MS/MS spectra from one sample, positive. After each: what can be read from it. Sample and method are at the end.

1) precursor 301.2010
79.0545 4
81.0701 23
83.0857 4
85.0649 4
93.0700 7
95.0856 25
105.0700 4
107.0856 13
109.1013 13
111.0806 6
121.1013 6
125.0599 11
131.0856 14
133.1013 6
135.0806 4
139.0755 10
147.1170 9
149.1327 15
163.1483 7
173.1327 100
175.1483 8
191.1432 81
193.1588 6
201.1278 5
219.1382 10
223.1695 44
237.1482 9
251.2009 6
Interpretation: Likely formula C16H28O5 ([M+H]+, ion C16H29O5+). RT = 9.1 min.
Assigned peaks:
237.1482: C14H21O3+ (C2H8O2 lost)
223.1695: C14H23O2+ (C2H6O3 lost)
219.1382: C14H19O2+ (C2H10O3 lost)
201.1278: C14H17O+
193.1588: C13H21O+
191.1432: C13H19O+
175.1483: C13H19+
173.1327: C13H17+
163.1483: C12H19+
149.1327: C11H17+
147.1170: C11H15+
139.0755: C8H11O2+
133.1013: C10H13+
131.0856: C10H11+
125.0599: C7H9O2+
121.1013: C9H13+
111.0806: C7H11O+
109.1013: C8H13+
107.0856: C8H11+
95.0856: C7H11+
93.0700: C7H9+
83.0857: C6H11+
81.0701: C6H9+

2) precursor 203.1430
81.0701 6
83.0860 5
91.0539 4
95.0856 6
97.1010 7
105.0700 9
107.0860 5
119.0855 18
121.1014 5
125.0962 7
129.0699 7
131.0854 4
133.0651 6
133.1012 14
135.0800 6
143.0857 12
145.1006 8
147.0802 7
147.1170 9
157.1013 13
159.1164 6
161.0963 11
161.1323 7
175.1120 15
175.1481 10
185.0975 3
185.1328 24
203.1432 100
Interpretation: Composition C14H19O+; not identified further. RT = 9.2 min.
Assigned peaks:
203.1432: precursor
185.1328: C14H17+ (H2O lost)
175.1481: C13H19+ (CO lost)
175.1120: C12H15O+ (C2H4 lost)
161.1323: C12H17+ (C2H2O lost)
161.0963: C11H13O+ (C3H6 lost)
159.1164: C12H15+ (C2H4O lost)
157.1013: C12H13+ (C2H6O lost)
147.1170: C11H15+ (C3H4O lost)
147.0802: C10H11O+ (C4H8 lost)
145.1006: C11H13+ (C3H6O lost)
143.0857: C11H11+ (C3H8O lost)
135.0800: C9H11O+ (C5H8 lost)
133.1012: C10H13+ (C4H6O lost)
133.0651: C9H9O+ (C5H10 lost)
131.0854: C10H11+ (C4H8O lost)
129.0699: C10H9+ (C4H10O lost)
125.0962: C8H13O+ (C6H6 lost)
121.1014: C9H13+ (C5H6O lost)
119.0855: C9H11+ (C5H8O lost)
107.0860: C8H11+ (C6H8O lost)
105.0700: C8H9+ (C6H10O lost)
97.1010: C7H13+
95.0856: C7H11+
91.0539: C7H7+
83.0860: C6H11+
81.0701: C6H9+

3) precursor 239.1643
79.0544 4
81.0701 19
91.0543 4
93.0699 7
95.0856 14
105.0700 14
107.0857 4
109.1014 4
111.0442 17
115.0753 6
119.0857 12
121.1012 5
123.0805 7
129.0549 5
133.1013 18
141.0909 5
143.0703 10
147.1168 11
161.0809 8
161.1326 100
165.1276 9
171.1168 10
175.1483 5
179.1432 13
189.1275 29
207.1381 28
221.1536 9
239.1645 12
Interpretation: Composition C14H23O3+; not identified further. RT = 9.3 min.
Assigned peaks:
239.1645: precursor
221.1536: C14H21O2+ (H2O lost)
207.1381: C13H19O2+ (CH4O lost)
189.1275: C13H17O+ (CH6O2 lost)
179.1432: C12H19O+ (C2H4O2 lost)
175.1483: C13H19+ (CH2O2 + H2O lost)
171.1168: C13H15+ (CH8O3 lost)
165.1276: C11H17O+ (C3H6O2 lost)
161.1326: C12H17+ (C2H6O3 lost)
147.1168: C11H15+ (C3H8O3 lost)
143.0703: C7H11O3+ (C7H12 lost)
141.0909: C8H13O2+ (C6H10O lost)
133.1013: C10H13+
129.0549: C6H9O3+
123.0805: C8H11O+
121.1012: C9H13+
119.0857: C9H11+
115.0753: C6H11O2+
111.0442: C6H7O2+
109.1014: C8H13+
107.0857: C8H11+
105.0700: C8H9+
95.0856: C7H11+
93.0699: C7H9+
91.0543: C7H7+
81.0701: C6H9+
79.0544: C6H7+

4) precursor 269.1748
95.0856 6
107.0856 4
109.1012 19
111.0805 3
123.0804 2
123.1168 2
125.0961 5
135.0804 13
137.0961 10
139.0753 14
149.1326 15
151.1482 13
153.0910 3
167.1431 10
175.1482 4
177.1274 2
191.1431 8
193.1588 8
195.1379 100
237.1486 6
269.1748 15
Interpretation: Composition C15H25O4+; not identified further. RT = 9.3 min.
Assigned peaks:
269.1748: precursor
237.1486: C14H21O3+ (CH4O lost)
195.1379: C12H19O2+ (C3H6O2 lost)
193.1588: C13H21O+ (C2H4O3 lost)
191.1431: C13H19O+ (C2H6O3 lost)
175.1482: C13H19+ (C2H6O4 lost)
167.1431: C11H19O+
151.1482: C11H19+
149.1326: C11H17+
139.0753: C8H11O2+
137.0961: C9H13O+
135.0804: C9H11O+
125.0961: C8H13O+
109.1012: C8H13+
95.0856: C7H11+

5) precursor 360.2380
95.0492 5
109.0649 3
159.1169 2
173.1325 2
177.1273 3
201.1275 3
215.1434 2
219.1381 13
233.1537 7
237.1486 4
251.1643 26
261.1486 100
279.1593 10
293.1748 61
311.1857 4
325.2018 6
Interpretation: Likely formula C18H30O6 ([M+NH4]+, ion C18H34NO6+). RT = 9.1 min.
Assigned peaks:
325.2018: C18H29O5+ (H2O + NH3 lost)
293.1748: C17H25O4+ (CH9NO2 lost)
279.1593: C16H23O4+ (C2H11NO2 lost)
261.1486: C16H21O3+ (C2H13NO3 lost)
251.1643: C15H23O3+
233.1537: C15H21O2+
95.0492: C6H7O+

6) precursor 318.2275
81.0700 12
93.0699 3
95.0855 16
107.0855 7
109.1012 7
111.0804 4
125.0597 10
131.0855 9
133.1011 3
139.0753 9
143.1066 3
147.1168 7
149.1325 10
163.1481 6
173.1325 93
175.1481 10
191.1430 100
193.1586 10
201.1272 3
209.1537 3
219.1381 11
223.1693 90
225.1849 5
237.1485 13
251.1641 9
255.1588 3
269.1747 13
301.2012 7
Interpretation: Composition C16H32NO5+; not identified further. RT = 9.1 min.
Assigned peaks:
301.2012: C16H29O5+ (NH3 lost)
269.1747: C15H25O4+ (CH7NO lost)
251.1641: C15H23O3+ (CH9NO2 lost)
237.1485: C14H21O3+ (C2H11NO2 lost)
225.1849: C14H25O2+ (C2H7NO3 lost)
223.1693: C14H23O2+ (C2H9NO3 lost)
219.1381: C14H19O2+ (C2H13NO3 lost)
193.1586: C13H21O+
191.1430: C13H19O+
175.1481: C13H19+
173.1325: C13H17+
163.1481: C12H19+
149.1325: C11H17+
147.1168: C11H15+
139.0753: C8H11O2+
131.0855: C10H11+
125.0597: C7H9O2+
111.0804: C7H11O+
109.1012: C8H13+
107.0855: C8H11+
95.0855: C7H11+
81.0700: C6H9+

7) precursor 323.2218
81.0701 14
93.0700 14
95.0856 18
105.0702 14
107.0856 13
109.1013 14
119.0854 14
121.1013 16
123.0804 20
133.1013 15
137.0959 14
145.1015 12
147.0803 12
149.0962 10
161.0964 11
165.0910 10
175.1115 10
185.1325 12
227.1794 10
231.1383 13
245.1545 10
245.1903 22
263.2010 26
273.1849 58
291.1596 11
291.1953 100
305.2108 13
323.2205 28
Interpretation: Composition C19H31O4+; not identified further. RT = 9.2 min.
Assigned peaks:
323.2205: precursor
305.2108: C19H29O3+ (H2O lost)
291.1953: C18H27O3+ (CH4O lost)
273.1849: C18H25O2+ (CH6O2 lost)
263.2010: C17H27O2+ (C2H4O2 lost)
245.1903: C17H25O+ (C2H6O3 lost)
245.1545: C16H21O2+ (C3H10O2 lost)
227.1794: C17H23+ (C2H8O4 lost)
175.1115: C12H15O+
165.0910: C10H13O2+
161.0964: C11H13O+
149.0962: C10H13O+
147.0803: C10H11O+
145.1015: C11H13+
137.0959: C9H13O+
133.1013: C10H13+
123.0804: C8H11O+
121.1013: C9H13+
119.0854: C9H11+
109.1013: C8H13+
107.0856: C8H11+
105.0702: C8H9+
95.0856: C7H11+
93.0700: C7H9+
81.0701: C6H9+

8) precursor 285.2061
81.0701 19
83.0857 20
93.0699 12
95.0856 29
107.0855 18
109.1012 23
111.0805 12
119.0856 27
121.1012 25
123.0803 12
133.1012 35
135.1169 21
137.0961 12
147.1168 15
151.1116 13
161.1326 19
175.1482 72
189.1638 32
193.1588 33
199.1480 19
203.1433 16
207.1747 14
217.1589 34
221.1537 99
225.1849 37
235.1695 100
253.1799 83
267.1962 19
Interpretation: Likely formula C16H28O4 ([M+H]+, ion C16H29O4+). RT = 9.2 min.
Assigned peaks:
267.1962: C16H27O3+ (H2O lost)
253.1799: C15H25O3+ (CH4O lost)
235.1695: C15H23O2+ (CH6O2 lost)
225.1849: C14H25O2+ (C2H4O2 lost)
221.1537: C14H21O2+ (C2H8O2 lost)
217.1589: C15H21O+ (CH8O3 lost)
207.1747: C14H23O+ (C2H6O3 lost)
203.1433: C14H19O+ (C2H10O3 lost)
199.1480: C15H19+ (CH10O4 lost)
193.1588: C13H21O+ (C3H8O3 lost)
189.1638: C14H21+ (C2H8O4 lost)
175.1482: C13H19+
151.1116: C10H15O+
147.1168: C11H15+
137.0961: C9H13O+
135.1169: C10H15+
133.1012: C10H13+
123.0803: C8H11O+
121.1012: C9H13+
119.0856: C9H11+
111.0805: C7H11O+
109.1012: C8H13+
107.0855: C8H11+
95.0856: C7H11+
93.0699: C7H9+
83.0857: C6H11+
81.0701: C6H9+

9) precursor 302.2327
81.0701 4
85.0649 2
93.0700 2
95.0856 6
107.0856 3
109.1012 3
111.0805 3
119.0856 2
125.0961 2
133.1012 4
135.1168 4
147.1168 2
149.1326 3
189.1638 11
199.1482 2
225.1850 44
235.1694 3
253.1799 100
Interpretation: Composition C16H32NO4+; not identified further. RT = 9.2 min.
Assigned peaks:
253.1799: C15H25O3+ (CH7NO lost)
225.1850: C14H25O2+ (C2H7NO2 lost)
189.1638: C14H21+
135.1168: C10H15+
95.0856: C7H11+
81.0701: C6H9+

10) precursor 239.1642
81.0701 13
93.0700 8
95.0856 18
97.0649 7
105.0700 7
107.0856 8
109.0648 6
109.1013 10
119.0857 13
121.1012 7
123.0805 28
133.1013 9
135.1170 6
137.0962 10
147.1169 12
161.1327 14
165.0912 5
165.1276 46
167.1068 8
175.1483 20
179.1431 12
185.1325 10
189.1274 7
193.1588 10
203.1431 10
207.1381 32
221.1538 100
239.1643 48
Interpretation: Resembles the [M+H]+ spectrum of Methyl jasmonate (CCC=CCC1C(=O)CCC1CC(=O)OC, m/z 225.1485); the precursor differs by +CH2. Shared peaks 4, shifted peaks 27. That gives C14H22O3 ([M+H]+). Treat the relationship as a lead only. RT = 9.2 min.
Assigned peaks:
239.1643: precursor
221.1538: C14H21O2+ (H2O lost)
207.1381: C13H19O2+ (CH4O lost)
203.1431: C14H19O+ (2 H2O lost)
189.1274: C13H17O+ (CH6O2 lost)
179.1431: C12H19O+ (C2H4O2 lost)
175.1483: C13H19+ (CH2O2 + H2O lost)
165.1276: C11H17O+ (C3H6O2 lost)
165.0912: C10H13O2+ (C4H10O lost)
161.1327: C12H17+ (C2H6O3 lost)
147.1169: C11H15+ (C3H8O3 lost)
137.0962: C9H13O+
135.1170: C10H15+
133.1013: C10H13+
123.0805: C8H11O+
121.1012: C9H13+
119.0857: C9H11+
109.1013: C8H13+
109.0648: C7H9O+
107.0856: C8H11+
105.0700: C8H9+
97.0649: C6H9O+
95.0856: C7H11+
93.0700: C7H9+
81.0701: C6H9+

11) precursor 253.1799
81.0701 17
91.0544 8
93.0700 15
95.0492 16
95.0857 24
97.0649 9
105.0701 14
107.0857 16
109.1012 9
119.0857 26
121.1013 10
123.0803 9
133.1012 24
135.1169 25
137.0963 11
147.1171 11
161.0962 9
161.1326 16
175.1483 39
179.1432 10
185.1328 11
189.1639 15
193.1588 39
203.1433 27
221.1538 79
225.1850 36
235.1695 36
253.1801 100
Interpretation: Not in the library, but it fragments like Methyl jasmonate (CCC=CCC1C(=O)CCC1CC(=O)OC) offset by +28.0313 = +C2H4. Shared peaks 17, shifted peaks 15. Ion C15H25O3+, neutral C15H24O3. The formula is firmer than the structure. RT = 9.3 min.
Assigned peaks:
253.1801: precursor
235.1695: C15H23O2+ (H2O lost)
221.1538: C14H21O2+ (CH4O lost)
203.1433: C14H19O+ (CH6O2 lost)
193.1588: C13H21O+ (C2H4O2 lost)
189.1639: C14H21+ (CH2O2 + H2O lost)
179.1432: C12H19O+ (C3H6O2 lost)
175.1483: C13H19+ (C2H6O3 lost)
161.1326: C12H17+ (C3H8O3 lost)
147.1171: C11H15+
137.0963: C9H13O+
135.1169: C10H15+
133.1012: C10H13+
123.0803: C8H11O+
121.1013: C9H13+
119.0857: C9H11+
109.1012: C8H13+
107.0857: C8H11+
105.0701: C8H9+
97.0649: C6H9O+
95.0857: C7H11+
95.0492: C6H7O+
93.0700: C7H9+
91.0544: C7H7+
81.0701: C6H9+

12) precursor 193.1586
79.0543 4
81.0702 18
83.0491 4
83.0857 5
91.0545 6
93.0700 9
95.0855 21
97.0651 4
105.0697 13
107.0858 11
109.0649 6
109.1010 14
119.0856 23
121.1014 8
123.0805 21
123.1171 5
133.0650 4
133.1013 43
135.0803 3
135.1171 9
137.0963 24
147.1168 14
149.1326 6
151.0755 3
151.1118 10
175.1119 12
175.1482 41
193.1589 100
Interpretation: Composition C13H21O+; not identified further. RT = 9.3 min.
Assigned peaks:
193.1589: precursor
175.1482: C13H19+ (H2O lost)
151.1118: C10H15O+ (C3H6 lost)
149.1326: C11H17+ (C2H4O lost)
147.1168: C11H15+ (C2H6O lost)
137.0963: C9H13O+ (C4H8 lost)
135.1171: C10H15+ (C3H6O lost)
135.0803: C9H11O+ (C4H10 lost)
133.1013: C10H13+ (C3H8O lost)
123.1171: C9H15+ (C4H6O lost)
123.0805: C8H11O+ (C5H10 lost)
121.1014: C9H13+ (C4H8O lost)
119.0856: C9H11+ (C4H10O lost)
109.1010: C8H13+ (C5H8O lost)
109.0649: C7H9O+ (C6H12 lost)
107.0858: C8H11+ (C5H10O lost)
105.0697: C8H9+ (C5H12O lost)
97.0651: C6H9O+ (C7H12 lost)
95.0855: C7H11+ (C6H10O lost)
93.0700: C7H9+
91.0545: C7H7+
83.0857: C6H11+
83.0491: C5H7O+
81.0702: C6H9+
79.0543: C6H7+

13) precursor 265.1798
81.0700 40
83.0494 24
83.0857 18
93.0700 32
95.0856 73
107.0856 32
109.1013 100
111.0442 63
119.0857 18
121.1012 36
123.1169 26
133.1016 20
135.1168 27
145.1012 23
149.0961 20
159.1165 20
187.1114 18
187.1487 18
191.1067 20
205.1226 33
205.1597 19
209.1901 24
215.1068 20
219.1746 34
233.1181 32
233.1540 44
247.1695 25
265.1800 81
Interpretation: Composition C16H25O3+; not identified further. RT = 9.2 min.
Assigned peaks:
265.1800: precursor
247.1695: C16H23O2+ (H2O lost)
233.1540: C15H21O2+ (CH4O lost)
219.1746: C15H23O+ (CH2O2 lost)
209.1901: C14H25O+ (C2O2 lost)
205.1597: C14H21O+ (C2H4O2 lost)
205.1226: C13H17O2+ (C3H8O lost)
191.1067: C12H15O2+ (C4H10O lost)
187.1487: C14H19+ (C2H6O3 lost)
187.1114: C13H15O+ (C3H10O2 lost)
159.1165: C12H15+
149.0961: C10H13O+
145.1012: C11H13+
135.1168: C10H15+
133.1016: C10H13+
123.1169: C9H15+
121.1012: C9H13+
119.0857: C9H11+
111.0442: C6H7O2+
109.1013: C8H13+
107.0856: C8H11+
95.0856: C7H11+
93.0700: C7H9+
83.0857: C6H11+
83.0494: C5H7O+
81.0700: C6H9+

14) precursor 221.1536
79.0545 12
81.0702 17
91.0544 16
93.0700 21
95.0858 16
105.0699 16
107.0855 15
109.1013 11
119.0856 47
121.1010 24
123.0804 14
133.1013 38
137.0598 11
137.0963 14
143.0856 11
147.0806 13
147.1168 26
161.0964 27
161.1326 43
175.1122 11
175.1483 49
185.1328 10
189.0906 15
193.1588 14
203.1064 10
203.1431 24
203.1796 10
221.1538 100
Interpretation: Composition C14H21O2+; not identified further. RT = 9.1 min.
Assigned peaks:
221.1538: precursor
203.1431: C14H19O+ (H2O lost)
193.1588: C13H21O+ (CO lost)
185.1328: C14H17+ (2 H2O lost)
175.1483: C13H19+ (CH2O2 lost)
175.1122: C12H15O+ (C2H6O lost)
161.1326: C12H17+ (C2H4O2 lost)
161.0964: C11H13O+ (C3H8O lost)
147.1168: C11H15+ (C3H6O2 lost)
147.0806: C10H11O+ (C4H10O lost)
143.0856: C11H11+ (C3H10O2 lost)
137.0963: C9H13O+ (C5H8O lost)
137.0598: C8H9O2+ (C6H12 lost)
133.1013: C10H13+ (C4H8O2 lost)
123.0804: C8H11O+ (C6H10O lost)
121.1010: C9H13+
119.0856: C9H11+
109.1013: C8H13+
107.0855: C8H11+
105.0699: C8H9+
95.0858: C7H11+
93.0700: C7H9+
91.0544: C7H7+
81.0702: C6H9+
79.0545: C6H7+

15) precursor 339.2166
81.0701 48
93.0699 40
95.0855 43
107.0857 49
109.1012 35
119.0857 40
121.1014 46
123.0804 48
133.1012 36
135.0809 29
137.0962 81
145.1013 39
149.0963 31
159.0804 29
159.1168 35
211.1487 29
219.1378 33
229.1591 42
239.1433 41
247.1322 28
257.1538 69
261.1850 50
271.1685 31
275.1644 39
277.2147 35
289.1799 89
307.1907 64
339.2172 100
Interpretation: Composition C19H31O5+; not identified further. RT = 9.3 min.
Assigned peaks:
339.2172: precursor
307.1907: C18H27O4+ (CH4O lost)
289.1799: C18H25O3+ (CH6O2 lost)
275.1644: C17H23O3+ (C2H8O2 lost)
271.1685: C18H23O2+ (CH8O3 lost)
261.1850: C17H25O2+ (C2H6O3 lost)
257.1538: C17H21O2+ (C2H10O3 lost)
239.1433: C17H19O+
229.1591: C16H21O+
219.1378: C14H19O2+
211.1487: C16H19+
159.1168: C12H15+
159.0804: C11H11O+
149.0963: C10H13O+
145.1013: C11H13+
137.0962: C9H13O+
135.0809: C9H11O+
133.1012: C10H13+
123.0804: C8H11O+
121.1014: C9H13+
119.0857: C9H11+
109.1012: C8H13+
107.0857: C8H11+
95.0855: C7H11+
93.0699: C7H9+
81.0701: C6H9+

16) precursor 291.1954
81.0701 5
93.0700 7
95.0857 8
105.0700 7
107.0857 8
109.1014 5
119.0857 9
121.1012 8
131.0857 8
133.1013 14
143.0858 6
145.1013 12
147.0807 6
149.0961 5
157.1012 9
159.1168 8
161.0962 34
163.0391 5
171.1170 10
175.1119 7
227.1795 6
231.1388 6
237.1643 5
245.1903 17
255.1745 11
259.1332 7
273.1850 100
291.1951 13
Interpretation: Composition C18H27O3+; not identified further. RT = 9.2 min.
Assigned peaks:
291.1951: precursor
273.1850: C18H25O2+ (H2O lost)
255.1745: C18H23O+ (2 H2O lost)
245.1903: C17H25O+ (CH2O2 lost)
237.1643: C18H21+ (3 H2O lost)
231.1388: C15H19O2+ (C3H8O lost)
227.1795: C17H23+ (CH2O2 + H2O lost)
175.1119: C12H15O+
171.1170: C13H15+
163.0391: C9H7O3+
161.0962: C11H13O+
159.1168: C12H15+
157.1012: C12H13+
149.0961: C10H13O+
147.0807: C10H11O+
145.1013: C11H13+
143.0858: C11H11+
133.1013: C10H13+
131.0857: C10H11+
121.1012: C9H13+
119.0857: C9H11+
109.1014: C8H13+
107.0857: C8H11+
105.0700: C8H9+
95.0857: C7H11+
93.0700: C7H9+
81.0701: C6H9+

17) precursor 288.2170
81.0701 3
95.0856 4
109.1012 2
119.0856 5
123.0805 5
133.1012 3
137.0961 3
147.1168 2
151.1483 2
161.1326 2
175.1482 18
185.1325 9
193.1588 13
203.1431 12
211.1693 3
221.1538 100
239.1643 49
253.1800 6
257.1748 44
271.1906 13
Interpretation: Composition C15H30NO4+; not identified further. RT = 9.2 min.
Assigned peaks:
271.1906: C15H27O4+ (NH3 lost)
257.1748: C14H25O4+ (CH5N lost)
253.1800: C15H25O3+ (H2O + NH3 lost)
239.1643: C14H23O3+ (CH7NO lost)
221.1538: C14H21O2+ (CH9NO2 lost)
203.1431: C14H19O+ (CH11NO3 lost)
193.1588: C13H21O+ (C2H9NO3 lost)
185.1325: C14H17+
175.1482: C13H19+
123.0805: C8H11O+
119.0856: C9H11+

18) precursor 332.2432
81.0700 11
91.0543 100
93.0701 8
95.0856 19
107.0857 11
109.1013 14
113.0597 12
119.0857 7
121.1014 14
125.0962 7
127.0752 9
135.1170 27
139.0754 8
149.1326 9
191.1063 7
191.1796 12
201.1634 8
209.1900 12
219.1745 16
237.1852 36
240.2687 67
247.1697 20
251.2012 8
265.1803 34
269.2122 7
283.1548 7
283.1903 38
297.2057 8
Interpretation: Composition C17H34NO5+; not identified further. RT = 9.2 min.
Assigned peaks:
297.2057: C17H29O4+ (H2O + NH3 lost)
283.1903: C16H27O4+ (CH7NO lost)
269.2122: C16H29O3+ (CH5NO2 lost)
265.1803: C16H25O3+ (CH9NO2 lost)
251.2012: C16H27O2+ (CH7NO3 lost)
247.1697: C16H23O2+ (CH11NO3 lost)
237.1852: C15H25O2+ (C2H9NO3 lost)
219.1745: C15H23O+
209.1900: C14H25O+
201.1634: C15H21+
191.1796: C14H23+
149.1326: C11H17+
139.0754: C8H11O2+
135.1170: C10H15+
127.0752: C7H11O2+
125.0962: C8H13O+
121.1014: C9H13+
119.0857: C9H11+
113.0597: C6H9O2+
109.1013: C8H13+
107.0857: C8H11+
95.0856: C7H11+
93.0701: C7H9+
91.0543: C7H7+
81.0700: C6H9+

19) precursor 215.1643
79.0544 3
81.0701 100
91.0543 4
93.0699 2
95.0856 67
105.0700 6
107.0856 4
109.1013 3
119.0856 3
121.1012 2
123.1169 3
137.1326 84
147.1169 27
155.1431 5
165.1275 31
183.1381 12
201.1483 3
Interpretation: Likely formula C12H22O3 ([M+H]+, ion C12H23O3+). RT = 9.2 min.
Assigned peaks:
183.1381: C11H19O2+ (CH4O lost)
165.1275: C11H17O+ (CH6O2 lost)
155.1431: C10H19O+ (C2H4O2 lost)
147.1169: C11H15+ (CH8O3 lost)
137.1326: C10H17+ (C2H6O3 lost)
107.0856: C8H11+
105.0700: C8H9+
95.0856: C7H11+
81.0701: C6H9+

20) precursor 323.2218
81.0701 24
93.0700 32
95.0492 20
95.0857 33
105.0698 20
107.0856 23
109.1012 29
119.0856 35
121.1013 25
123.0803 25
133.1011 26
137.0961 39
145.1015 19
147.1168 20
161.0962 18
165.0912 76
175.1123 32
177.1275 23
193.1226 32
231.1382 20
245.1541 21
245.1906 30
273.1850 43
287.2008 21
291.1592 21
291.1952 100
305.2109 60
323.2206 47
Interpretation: Composition C19H31O4+; not identified further. RT = 9.3 min.
Assigned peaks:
323.2206: precursor
305.2109: C19H29O3+ (H2O lost)
291.1952: C18H27O3+ (CH4O lost)
287.2008: C19H27O2+ (2 H2O lost)
273.1850: C18H25O2+ (CH6O2 lost)
245.1906: C17H25O+ (C2H6O3 lost)
245.1541: C16H21O2+ (C3H10O2 lost)
193.1226: C12H17O2+
177.1275: C12H17O+
175.1123: C12H15O+
165.0912: C10H13O2+
161.0962: C11H13O+
147.1168: C11H15+
145.1015: C11H13+
137.0961: C9H13O+
133.1011: C10H13+
123.0803: C8H11O+
121.1013: C9H13+
119.0856: C9H11+
109.1012: C8H13+
107.0856: C8H11+
105.0698: C8H9+
95.0857: C7H11+
95.0492: C6H7O+
93.0700: C7H9+
81.0701: C6H9+

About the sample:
Source given for the study: environmental samples
Material: algae extract 15% in marine DOM
Extract: PPL solid-phase extraction
Method: laboratory 1
Project: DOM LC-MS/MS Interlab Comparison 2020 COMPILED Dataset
